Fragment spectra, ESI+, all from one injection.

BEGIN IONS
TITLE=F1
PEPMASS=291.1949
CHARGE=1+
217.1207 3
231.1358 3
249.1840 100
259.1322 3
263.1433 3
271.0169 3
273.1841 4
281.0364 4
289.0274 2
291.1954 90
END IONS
The ion is C18H27O3+. Confidence 1.00. Observed at 9.2 min.
Peaks:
  249.1840 C16H25O2+ loss of C2H2O
  291.1954 precursor

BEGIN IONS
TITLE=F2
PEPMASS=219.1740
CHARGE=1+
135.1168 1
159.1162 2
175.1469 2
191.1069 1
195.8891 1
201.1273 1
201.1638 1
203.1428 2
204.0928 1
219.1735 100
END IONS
The ion is C15H23O+. Confidence 1.00. Observed at 9.8 min.
Possible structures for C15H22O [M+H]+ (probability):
  Nootkatone, C=C(C)C1CCC2=CC(=O)CC(C)C2(C)C1, p=0.17
  C=C(C)C1C2CC(C)(C2=O)C2CCC(C)C12, p=0.07
  CC(C=CC1C(C)=CCCC1(C)C)=CC=O, p=0.06
  something else, p=0.70
Peaks:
  135.1168 C10H15+ loss of C5H8O
  159.1162 C12H15+ loss of C3H8O
  175.1469 C13H19+ loss of C2H4O
  201.1638 C15H21+ loss of H2O
  203.1428 C14H19O+ loss of CH4
  219.1735 precursor

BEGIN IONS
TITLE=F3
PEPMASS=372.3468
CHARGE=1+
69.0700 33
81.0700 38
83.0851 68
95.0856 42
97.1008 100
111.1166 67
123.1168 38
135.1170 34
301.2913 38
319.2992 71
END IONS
The ion is C22H46NO3+. Confidence 1.00. Observed at 9.7 min.
Peaks:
  69.0700 C5H9+
  81.0700 C6H9+
  83.0851 C6H11+
  95.0856 C7H11+
  97.1008 C7H13+
  111.1166 C8H15+
  123.1168 C9H15+
  135.1170 C10H15+
  319.2992 C22H39O+ loss of 2 H2O + NH3

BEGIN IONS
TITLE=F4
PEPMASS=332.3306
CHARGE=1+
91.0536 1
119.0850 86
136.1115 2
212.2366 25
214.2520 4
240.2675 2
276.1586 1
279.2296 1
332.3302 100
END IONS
The ion is C23H42N+. Class: Benzene and substituted derivatives. Confidence 1.00. Observed at 9.2 min.
Peaks:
  119.0850 C9H11+
  212.2366 C14H30N+
  214.2520 C14H32N+
  332.3302 precursor

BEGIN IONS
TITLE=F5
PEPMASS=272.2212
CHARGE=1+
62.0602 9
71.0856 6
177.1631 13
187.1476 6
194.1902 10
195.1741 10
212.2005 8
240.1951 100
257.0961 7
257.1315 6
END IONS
Ion C15H30NO3+, likely [M+H]+ of C15H29NO3; structure open. Confidence 0.86. Observed at 8.6 min.
Peaks:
  62.0602 C2H8NO+
  71.0856 C5H11+
  177.1631 C13H21+ loss of C2H9NO3
  187.1476 C14H19+ loss of CH11NO3
  194.1902 C13H24N+ loss of C2H6O3
  195.1741 C13H23O+ loss of C2H7NO2
  212.2005 C13H26NO+ loss of C2H4O2
  240.1951 C14H26NO2+ loss of CH4O

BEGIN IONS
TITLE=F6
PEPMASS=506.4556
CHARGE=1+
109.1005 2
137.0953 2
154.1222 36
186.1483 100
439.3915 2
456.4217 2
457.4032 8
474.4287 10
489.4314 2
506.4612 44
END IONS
The ion is C32H60NO3+. Confidence 0.99. Observed at 13.2 min.
Peaks:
  154.1222 C9H16NO+
  186.1483 C10H20NO2+
  457.4032 C31H53O2+ loss of CH7NO
  474.4287 C31H56NO2+ loss of CH4O

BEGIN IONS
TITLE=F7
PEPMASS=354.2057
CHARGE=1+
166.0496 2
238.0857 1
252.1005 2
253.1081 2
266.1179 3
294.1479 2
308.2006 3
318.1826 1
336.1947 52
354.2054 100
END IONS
The ion is C22H28NO3+. Confidence 1.00. Observed at 9.3 min.
Peaks:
  308.2006 C21H26NO+ loss of CH2O2
  336.1947 C22H26NO2+ loss of H2O
  354.2054 precursor

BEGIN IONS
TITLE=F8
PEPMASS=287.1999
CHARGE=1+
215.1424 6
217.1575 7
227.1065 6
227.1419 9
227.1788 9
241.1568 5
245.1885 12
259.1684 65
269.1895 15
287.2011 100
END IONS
The ion is C19H27O2+. Confidence 1.00. Observed at 9.3 min.
Peaks:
  215.1424 C15H19O+ loss of C4H8O
  217.1575 C15H21O+ loss of C4H6O
  227.1419 C16H19O+ loss of C3H8O
  227.1788 C17H23+ loss of C2H4O2
  245.1885 C17H25O+ loss of C2H2O
  259.1684 C17H23O2+ loss of C2H4
  269.1895 C19H25O+ loss of H2O
  287.2011 precursor

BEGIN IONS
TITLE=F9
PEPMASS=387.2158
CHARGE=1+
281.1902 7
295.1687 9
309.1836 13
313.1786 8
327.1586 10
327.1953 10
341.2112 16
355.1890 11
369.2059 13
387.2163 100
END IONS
The ion is C23H31O5+. Confidence 1.00. Observed at 9.1 min.
Peaks:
  281.1902 C20H25O+
  295.1687 C20H23O2+ loss of C3H8O3
  309.1836 C21H25O2+ loss of C2H6O3
  313.1786 C20H25O3+ loss of C3H6O2
  327.1586 C20H23O4+ loss of C3H8O
  327.1953 C21H27O3+ loss of C2H4O2
  341.2112 C22H29O3+ loss of CH2O2
  355.1890 C22H27O4+ loss of CH4O
  369.2059 C23H29O4+ loss of H2O
  387.2163 precursor

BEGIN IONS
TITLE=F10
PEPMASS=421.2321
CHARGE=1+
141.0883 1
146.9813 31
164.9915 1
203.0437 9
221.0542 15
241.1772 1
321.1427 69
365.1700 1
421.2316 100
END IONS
Level 3: related to the [M+Na]+ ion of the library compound, CCCCOCCOP(=O)(OCCOCCCC)OCCOCCC(C)O, with -O (-15.9949 Da). Ion C18H39NaO7P+, neutral C18H39O7P. Most simply one oxygen fewer (a deoxy form), position undetermined. The link is tentative. Observed at 9.6 min.
Peaks:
  141.0883 C6H14NaO2+
  146.9813 C2H5NaO4P+
  164.9915 C2H7NaO5P+
  203.0437 C6H13NaO4P+
  221.0542 C6H15NaO5P+
  241.1772 C12H26NaO3+
  321.1427 C12H27NaO6P+
  421.2316 precursor

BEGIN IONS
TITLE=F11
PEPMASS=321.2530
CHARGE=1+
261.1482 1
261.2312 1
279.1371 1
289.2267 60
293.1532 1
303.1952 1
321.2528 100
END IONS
Ion C19H33N2O2+, likely [M+H]+ of C19H32N2O2; structure open. Confidence 0.93. Observed at 9.0 min.
Peaks:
  289.2267 C18H29N2O+ loss of CH4O
  321.2528 precursor

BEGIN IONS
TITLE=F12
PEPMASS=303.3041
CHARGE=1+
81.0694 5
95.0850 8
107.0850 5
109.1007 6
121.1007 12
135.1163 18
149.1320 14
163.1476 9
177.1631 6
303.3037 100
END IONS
The ion is C22H39+. Confidence 1.00. Observed at 12.1 min.
Peaks:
  81.0694 C6H9+
  95.0850 C7H11+
  107.0850 C8H11+
  109.1007 C8H13+
  121.1007 C9H13+
  135.1163 C10H15+
  149.1320 C11H17+
  163.1476 C12H19+
  177.1631 C13H21+
  303.3037 precursor

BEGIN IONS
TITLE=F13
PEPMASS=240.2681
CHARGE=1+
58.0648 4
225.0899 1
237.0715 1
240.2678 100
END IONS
The ion is C16H34N+. Confidence 0.99. Observed at 9.3 min.
Peaks:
  58.0648 C3H8N+
  240.2678 precursor

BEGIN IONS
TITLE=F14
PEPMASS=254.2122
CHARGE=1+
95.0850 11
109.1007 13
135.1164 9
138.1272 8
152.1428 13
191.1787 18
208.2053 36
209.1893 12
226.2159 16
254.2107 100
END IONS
The ion is C15H28NO2+. Confidence 0.99. Observed at 9.0 min.
Peaks:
  95.0850 C7H11+
  109.1007 C8H13+
  135.1164 C10H15+
  138.1272 C9H16N+
  152.1428 C10H18N+
  191.1787 C14H23+ loss of CH5NO2
  208.2053 C14H26N+ loss of CH2O2
  209.1893 C14H25O+ loss of CH3NO
  226.2159 C14H28NO+ loss of CO
  254.2107 precursor

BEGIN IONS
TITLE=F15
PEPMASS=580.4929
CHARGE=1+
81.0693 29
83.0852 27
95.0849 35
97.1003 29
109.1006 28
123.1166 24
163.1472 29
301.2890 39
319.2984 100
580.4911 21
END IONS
Best ion formula, uncertain: C35H66NO5+. Confidence 0.82. Observed at 11.0 min.
Peaks:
  81.0693 C6H9+
  83.0852 C6H11+
  95.0849 C7H11+
  97.1003 C7H13+
  109.1006 C8H13+
  123.1166 C9H15+
  163.1472 C12H19+
  301.2890 C22H37+
  319.2984 C22H39O+
  580.4911 precursor

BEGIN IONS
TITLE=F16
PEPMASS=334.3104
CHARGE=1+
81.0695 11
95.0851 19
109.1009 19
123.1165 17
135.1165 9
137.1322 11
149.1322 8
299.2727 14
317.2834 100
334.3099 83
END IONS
The ion is C22H40NO+. Confidence 1.00. Observed at 11.0 min.
Peaks:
  81.0695 C6H9+
  95.0851 C7H11+
  109.1009 C8H13+
  123.1165 C9H15+
  135.1165 C10H15+
  137.1322 C10H17+
  149.1322 C11H17+
  299.2727 C22H35+ loss of H2O + NH3
  317.2834 C22H37O+ loss of NH3
  334.3099 precursor

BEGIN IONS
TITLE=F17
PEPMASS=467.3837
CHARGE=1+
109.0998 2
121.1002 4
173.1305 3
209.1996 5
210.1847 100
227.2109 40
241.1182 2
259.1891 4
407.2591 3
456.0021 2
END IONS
The ion is C27H51N2O4+. Confidence 0.98. Observed at 9.7 min.
Peaks:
  121.1002 C9H13+
  209.1996 C13H25N2+
  210.1847 C13H24NO+
  227.2109 C13H27N2O+

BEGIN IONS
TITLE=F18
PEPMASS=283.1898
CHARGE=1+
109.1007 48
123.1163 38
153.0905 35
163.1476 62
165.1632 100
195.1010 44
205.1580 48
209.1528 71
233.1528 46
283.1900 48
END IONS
Ion C16H27O4+, likely [M+H]+ of C16H26O4; structure open. Confidence 0.82. Observed at 9.2 min.
Peaks:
  109.1007 C8H13+
  123.1163 C9H15+
  153.0905 C9H13O2+
  163.1476 C12H19+
  165.1632 C12H21+
  195.1010 C11H15O3+ loss of C5H12O
  205.1580 C14H21O+ loss of C2H6O3
  209.1528 C13H21O2+ loss of C3H6O2
  233.1528 C15H21O2+ loss of CH6O2
  283.1900 precursor

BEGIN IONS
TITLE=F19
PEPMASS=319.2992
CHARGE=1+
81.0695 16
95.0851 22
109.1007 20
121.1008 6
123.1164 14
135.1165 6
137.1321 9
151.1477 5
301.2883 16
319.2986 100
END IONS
The ion is C22H39O+. Class: Fatty Acyls. Confidence 1.00. Observed at 11.9 min.
Peaks:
  81.0695 C6H9+
  95.0851 C7H11+
  109.1007 C8H13+
  121.1008 C9H13+
  123.1164 C9H15+
  135.1165 C10H15+
  137.1321 C10H17+
  151.1477 C11H19+
  301.2883 C22H37+ loss of H2O
  319.2986 precursor

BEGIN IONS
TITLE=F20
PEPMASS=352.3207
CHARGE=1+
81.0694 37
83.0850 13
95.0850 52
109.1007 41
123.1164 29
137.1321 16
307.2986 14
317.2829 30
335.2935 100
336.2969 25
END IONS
The ion is C22H42NO2+. Confidence 0.99. Observed at 10.5 min.
Peaks:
  81.0694 C6H9+
  83.0850 C6H11+
  95.0850 C7H11+
  109.1007 C8H13+
  123.1164 C9H15+
  137.1321 C10H17+
  307.2986 C21H39O+ loss of CH3NO
  317.2829 C22H37O+ loss of H2O + NH3
  335.2935 C22H39O2+ loss of NH3

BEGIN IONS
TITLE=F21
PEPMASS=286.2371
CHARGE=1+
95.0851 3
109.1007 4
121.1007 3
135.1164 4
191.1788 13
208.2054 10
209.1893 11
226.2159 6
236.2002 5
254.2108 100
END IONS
Ion C16H32NO3+, likely [M+H]+ of C16H31NO3; structure open. Confidence 0.98. Observed at 9.0 min.
Peaks:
  191.1788 C14H23+ loss of C2H9NO3
  208.2054 C14H26N+ loss of C2H6O3
  209.1893 C14H25O+ loss of C2H7NO2
  226.2159 C14H28NO+ loss of C2H4O2
  236.2002 C15H26NO+ loss of CH6O2
  254.2108 C15H28NO2+ loss of CH4O

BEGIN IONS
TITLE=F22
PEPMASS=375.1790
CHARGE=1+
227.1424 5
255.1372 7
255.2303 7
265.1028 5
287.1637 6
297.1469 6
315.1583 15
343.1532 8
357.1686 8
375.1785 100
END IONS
The ion is C21H27O6+. Confidence 0.99. Observed at 8.7 min.
Peaks:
  227.1424 C16H19O+
  255.1372 C17H19O2+
  287.1637 C18H23O3+ loss of C3H4O3
  297.1469 C19H21O3+ loss of C2H6O3
  315.1583 C19H23O4+ loss of C2H4O2
  343.1532 C20H23O5+ loss of CH4O
  357.1686 C21H25O5+ loss of H2O
  375.1785 precursor

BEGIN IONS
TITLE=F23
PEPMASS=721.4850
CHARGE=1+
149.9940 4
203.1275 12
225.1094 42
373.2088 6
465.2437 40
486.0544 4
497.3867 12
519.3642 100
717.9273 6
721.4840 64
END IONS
Ion C39H70NaO10+, likely [M+Na]+ of C39H70O10; structure open. Class: Glycerolipids. Confidence 0.95. Observed at 12.7 min.
Possible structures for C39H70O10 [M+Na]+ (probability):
  CCCCCCCCCCCCCCCC(=O)OCC(COC(=O)CCCCCCCC(=O)OC)OC(=O)CCCCCCCC(=O)OC (in silico), p=0.16
  CCCCCCCCCCCCCCCC(=O)OC(COC(=O)CCCCCCCC(=O)OC)COC(=O)CCCCCCCC(=O)OC (in silico), p=0.05
  something else, p=0.79
Peaks:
  203.1275 C10H19O4+
  225.1094 C10H18NaO4+
  465.2437 C23H38NaO8+
  721.4840 precursor

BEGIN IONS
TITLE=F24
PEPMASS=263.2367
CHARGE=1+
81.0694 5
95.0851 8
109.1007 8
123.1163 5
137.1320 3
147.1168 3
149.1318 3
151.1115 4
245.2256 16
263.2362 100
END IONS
The ion is C18H31O+. Class: Fatty Acyls. Confidence 1.00. Observed at 10.8 min.
Peaks:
  81.0694 C6H9+
  95.0851 C7H11+
  109.1007 C8H13+
  123.1163 C9H15+
  137.1320 C10H17+
  147.1168 C11H15+
  149.1318 C11H17+
  151.1115 C10H15O+
  245.2256 C18H29+ loss of H2O
  263.2362 precursor

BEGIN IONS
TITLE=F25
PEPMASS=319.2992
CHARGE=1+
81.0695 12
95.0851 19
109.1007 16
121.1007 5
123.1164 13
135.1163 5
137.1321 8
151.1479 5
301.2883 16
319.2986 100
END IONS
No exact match. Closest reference: FA 18:2 ([M+H-H2O]+ 263.2369), shifted by +56.0626 (+C4H8). That gives C22H39O+. Reads as C4H8 more (longer chain). Treat the relationship as a lead only. Observed at 11.4 min.
Peaks:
  81.0695 C6H9+
  95.0851 C7H11+
  109.1007 C8H13+
  121.1007 C9H13+
  123.1164 C9H15+
  135.1163 C10H15+
  137.1321 C10H17+
  151.1479 C11H19+
  301.2883 C22H37+ loss of H2O
  319.2986 precursor

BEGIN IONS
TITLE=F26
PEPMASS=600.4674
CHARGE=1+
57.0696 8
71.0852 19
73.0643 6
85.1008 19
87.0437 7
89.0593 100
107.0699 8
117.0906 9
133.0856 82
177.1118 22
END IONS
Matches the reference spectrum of Polidocanol. Formula C30H62O10, ion [M+NH4]+, structure C(CCCCCCCC)CCCOCCOCCOCCOCCOCCOCCOCCOCCOCCO. The spectrum does not place double bonds or branches. Compound class: Organooxygen compounds. Observed at 10.2 min.
Peaks:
  57.0696 C4H9+
  71.0852 C5H11+
  73.0643 C4H9O+
  85.1008 C6H13+
  87.0437 C4H7O2+
  89.0593 C4H9O2+
  107.0699 C4H11O3+
  117.0906 C6H13O2+
  133.0856 C6H13O3+
  177.1118 C8H17O4+

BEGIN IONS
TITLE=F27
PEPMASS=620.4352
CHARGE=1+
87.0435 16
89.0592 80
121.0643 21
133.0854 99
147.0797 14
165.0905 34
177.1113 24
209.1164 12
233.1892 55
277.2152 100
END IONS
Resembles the [M+NH4]+ spectrum of Nonoxynol-9 (CCCCCCCCCc1ccc(OCCOCCOCCOCCOCCOCCOCCOCCOCCO)cc1, m/z 634.4525); the precursor differs by -CH2. Likely C32H58O10, observed as [M+NH4]+. Reads as one CH2 fewer (demethylated form or lower homolog). The scaffold is a hypothesis. Observed at 9.5 min.
Peaks:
  87.0435 C4H7O2+
  89.0592 C4H9O2+
  121.0643 C8H9O+
  133.0854 C6H13O3+
  147.0797 C10H11O+
  165.0905 C10H13O2+
  177.1113 C8H17O4+
  209.1164 C12H17O3+
  233.1892 C16H25O+
  277.2152 C18H29O2+

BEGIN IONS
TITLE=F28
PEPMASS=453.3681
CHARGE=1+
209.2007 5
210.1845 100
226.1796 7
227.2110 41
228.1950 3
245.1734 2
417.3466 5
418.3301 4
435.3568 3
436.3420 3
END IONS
Best ion formula, uncertain: C26H49N2O4+. Confidence 0.85. Observed at 8.9 min.
Peaks:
  209.2007 C13H25N2+
  210.1845 C13H24NO+
  226.1796 C13H24NO2+
  227.2110 C13H27N2O+
  417.3466 C26H45N2O2+ loss of 2 H2O
  418.3301 C26H44NO3+ loss of H2O + NH3

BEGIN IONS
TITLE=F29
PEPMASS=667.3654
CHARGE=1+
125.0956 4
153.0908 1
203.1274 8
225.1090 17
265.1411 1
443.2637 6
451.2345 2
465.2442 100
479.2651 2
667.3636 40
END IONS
Ion C33H56NaO12+, likely [M+Na]+ of C33H56O12; structure open. Confidence 0.99. Observed at 10.4 min.
Possible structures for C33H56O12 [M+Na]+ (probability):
  COC(=O)CCCCCCCC(=O)OCC(COC(=O)CCCCCCCC(=O)OC)OC(=O)CCCCCCCC(=O)OC (in silico), p=0.20
  something else, p=0.80
Peaks:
  203.1274 C10H19O4+
  225.1090 C10H18NaO4+
  443.2637 C23H39O8+
  465.2442 C23H38NaO8+
  667.3636 precursor

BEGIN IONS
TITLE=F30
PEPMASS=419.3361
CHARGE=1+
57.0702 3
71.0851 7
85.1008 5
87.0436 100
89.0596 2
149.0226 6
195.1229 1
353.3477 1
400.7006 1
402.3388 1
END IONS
Ion C23H47O6+, likely [M+H]+ of C23H46O6; structure open. Confidence 0.87. Observed at 10.7 min.
Possible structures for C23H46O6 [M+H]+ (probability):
  2-[2-[2-(2-tridecoxyethoxy)ethoxy]ethoxy]ethyl acetate, CCCCCCCCCCCCCOCCOCCOCCOCCOC(C)=O, p=0.26
  CCCCOCCOCCOCCOCCCC(=O)OCCC(C)CC(C)(C)C, p=0.03
  something else, p=0.71
Peaks:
  71.0851 C5H11+
  85.1008 C6H13+
  87.0436 C4H7O2+

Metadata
Source given for the study: environmental samples
MS platform: Q Exactive
Material: deep seawater dissolved organic matter
Setting: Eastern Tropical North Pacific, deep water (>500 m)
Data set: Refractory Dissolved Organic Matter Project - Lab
